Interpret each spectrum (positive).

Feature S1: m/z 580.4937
81.071,0.10 <C6H9+>;
83.086,0.06 <C6H11+>;
85.102,0.02;
90.055,1.00 <C3H8NO2+>;
93.070,0.03;
95.086,0.08 <C7H11+>;
97.102,0.06 <C7H13+>;
107.086,0.03;
109.102,0.06 <C8H13+>;
121.101,0.09 <C9H13+>;
123.117,0.03;
135.117,0.07 <C10H15+>;
149.132,0.05 <C11H17+>;
151.073,0.07;
163.072,0.02;
195.100,0.02;
233.227,0.05 <C17H29+>;
251.237,0.03;
280.264,0.05 <C18H34NO+>;
308.257,0.03;
326.268,0.03;
340.285,0.38 <C20H38NO3+>;
358.297,0.10
Ion C35H66NO5+, likely [M+H]+ of C35H65NO5; structure open. Class: Carboxylic acids and derivatives. Confidence 0.98. Retention time: 13.0 min.
Candidates for C35H65NO5 [M+H]+, with the chance of each: COC(=O)CNC(=O)CC(CCCCCCCCCCCC(C)C)OC(=O)CCC=CCCCCCCCC(C)C, p=46% | none of these, p=54%

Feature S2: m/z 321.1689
95.086,0.26 <C7H11+>;
97.065,0.18 <C6H9O+>;
107.086,0.19 <C8H11+>;
117.055,0.31 <C5H9O3+>;
119.085,0.25 <C9H11+>;
121.101,0.18 <C9H13+>;
135.081,0.18 <C9H11O+>;
138.091,0.20;
150.055,0.32;
159.081,0.18 <C11H11O+>;
159.117,0.27 <C12H15+>;
173.096,0.18 <C12H13O+>;
177.055,0.28 <C10H9O3+>;
187.112,0.18 <C13H15O+>;
197.133,0.18 <C15H17+>;
201.128,0.26 <C14H17O+>;
215.107,0.19 <C14H15O2+>;
215.143,0.21 <C15H19O+>;
229.122,0.23 <C15H17O2+>;
229.159,0.19 <C16H21O+>;
243.138,0.33 <C16H19O2+>;
257.153,0.28 <C17H21O2+>;
261.148,0.40 <C16H21O3+>;
271.133,0.21 <C17H19O3+>;
275.165,0.27 <C17H23O3+>;
289.153,0.37;
303.160,0.34 <C18H23O4+>;
321.170,1.00 <C18H25O5+ (precursor)>
The ion is C18H25O5+. Confidence 0.99. Retention time: 13.3 min.

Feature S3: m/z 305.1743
84.960,0.82;
90.977,0.55;
95.086,0.18 <C7H11+>;
102.971,0.17;
145.101,0.17 <C11H13+>;
157.101,0.19 <C12H13+>;
161.096,0.20 <C11H13O+>;
171.117,0.21 <C13H15+>;
185.096,0.19 <C13H13O+>;
185.133,0.18 <C14H17+>;
193.050,1.00 <C10H9O4+>;
199.111,0.20 <C14H15O+>;
213.127,0.19 <C15H17O+>;
217.122,0.19;
227.107,0.22 <C15H15O2+>;
227.143,0.22 <C16H19O+>;
231.137,0.21;
240.870,0.33;
245.116,0.24;
245.154,0.29 <C16H21O2+>;
258.881,0.87;
259.133,0.22 <C16H19O3+>;
259.170,0.25 <C17H23O2+>;
273.149,0.20 <C17H21O3+>;
287.130,0.17;
287.165,0.38 <C18H23O3+>;
287.201,0.20;
305.175,0.63 <C18H25O4+ (precursor)>
The ion is C18H25O4+. Confidence 1.00. Retention time: 13.1 min.

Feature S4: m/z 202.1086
79.030,0.08 <C4H3N2+>;
93.045,0.12 <C5H5N2+>;
95.061,0.02;
110.060,0.02;
120.056,0.28 <C6H6N3+>;
121.064,0.08;
128.071,0.04;
134.071,0.07 <C7H8N3+>;
138.066,0.03;
138.091,0.08;
161.082,1.00 <C8H9N4+>;
162.090,0.06;
170.118,0.04;
175.099,0.03;
179.093,0.18;
202.109,0.39 <C10H12N5+ (precursor)>
The ion is C10H12N5+. Confidence 0.99. Retention time: 13.0 min.

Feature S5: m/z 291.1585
107.086,0.22 <C8H11+>;
119.086,0.27 <C9H11+>;
133.101,0.21 <C10H13+>;
145.101,0.22 <C11H13+>;
157.101,0.32 <C12H13+>;
159.117,0.22 <C12H15+>;
161.096,0.23 <C11H13O+>;
171.117,0.41 <C13H15+>;
175.112,0.26 <C12H15O+>;
185.096,0.24 <C13H13O+>;
185.132,0.34 <C14H17+>;
189.128,0.28 <C13H17O+>;
199.112,0.36 <C14H15O+>;
203.143,0.22 <C14H19O+>;
213.091,0.25 <C14H13O2+>;
213.128,0.41 <C15H17O+>;
217.122,0.30 <C14H17O2+>;
226.923,0.51;
231.102,0.22 <C14H15O3+>;
231.137,0.60;
245.117,0.21 <C15H17O3+>;
245.153,0.43 <C16H21O2+>;
249.185,0.31;
259.133,0.37 <C16H19O3+>;
273.113,0.29;
273.149,0.60 <C17H21O3+>;
273.185,0.21;
291.159,1.00 <C17H23O4+ (precursor)>
The ion is C17H23O4+. Confidence 1.00. Retention time: 13.3 min.

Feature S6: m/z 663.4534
327.078,0.27;
383.141,0.41 <C22H24O4P+>;
439.203,0.61 <C26H32O4P+>;
495.266,1.00 <C30H40O4P+>;
551.328,0.53 <C34H48O4P+>;
607.391,0.30 <C38H56O4P+>
Level 2: Tris(2,4-di-tert-butylphenyl)phosphate | C42H63O4P | [M+H]+ | CC(C)(C)c1ccc(OP(=O)(Oc2ccc(C(C)(C)C)cc2C(C)(C)C)Oc2ccc(C(C)(C)C)cc2C(C)(C)C)c(C(C)(C)C)c1. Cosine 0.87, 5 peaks. Retention time: 13.0 min.

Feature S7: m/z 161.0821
79.030,0.22 <C4H3N2+>;
81.045,0.03;
93.045,0.20 <C5H5N2+>;
105.070,0.05;
107.061,0.03;
119.061,0.03;
119.086,0.02;
120.056,1.00 <C6H6N3+>;
121.064,0.72 <C6H7N3+•>;
133.101,0.04;
134.072,0.12 <C7H8N3+>;
138.066,0.20;
161.082,0.83 <C8H9N4+ (precursor)>
The ion is C8H9N4+. Confidence 1.00. Retention time: 13.0 min.

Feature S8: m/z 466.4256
81.071,0.06 <C6H9+>;
83.086,0.04 <C6H11+>;
84.081,0.07 <C5H10N+>;
85.065,0.06 <C5H9O+>;
95.086,0.04 <C7H11+>;
97.101,0.02;
99.044,0.02;
102.092,0.21 <C5H12NO+>;
107.086,0.02;
109.101,0.03;
121.101,0.02;
123.117,0.05 <C9H15+>;
128.107,0.02;
270.316,0.02;
309.279,0.53 <C20H37O2+>;
309.314,0.03;
326.305,0.12 <C20H40NO2+>;
366.337,0.76 <C23H44NO2+>;
410.362,0.02;
466.426,1.00 <C29H56NO3+ (precursor)>
Ion C29H56NO3+, likely [M+H]+ of C29H55NO3; structure open. Confidence 0.97. Retention time: 13.0 min.
Candidates for C29H55NO3 [M+H]+, with the chance of each: CCCCCCCCC=CCCCCCCCC(=O)OCCN1C(C)(C)CC(O)CC1(C)C (in silico), p=17% | none of these, p=83%

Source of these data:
Source given for the study: environmental samples
Acquired on: Q Exactive
Preparation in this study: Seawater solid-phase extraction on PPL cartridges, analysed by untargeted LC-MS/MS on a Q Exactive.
Extract: PPL solid-phase extraction
Material: coastal sea water DOM
Dataset: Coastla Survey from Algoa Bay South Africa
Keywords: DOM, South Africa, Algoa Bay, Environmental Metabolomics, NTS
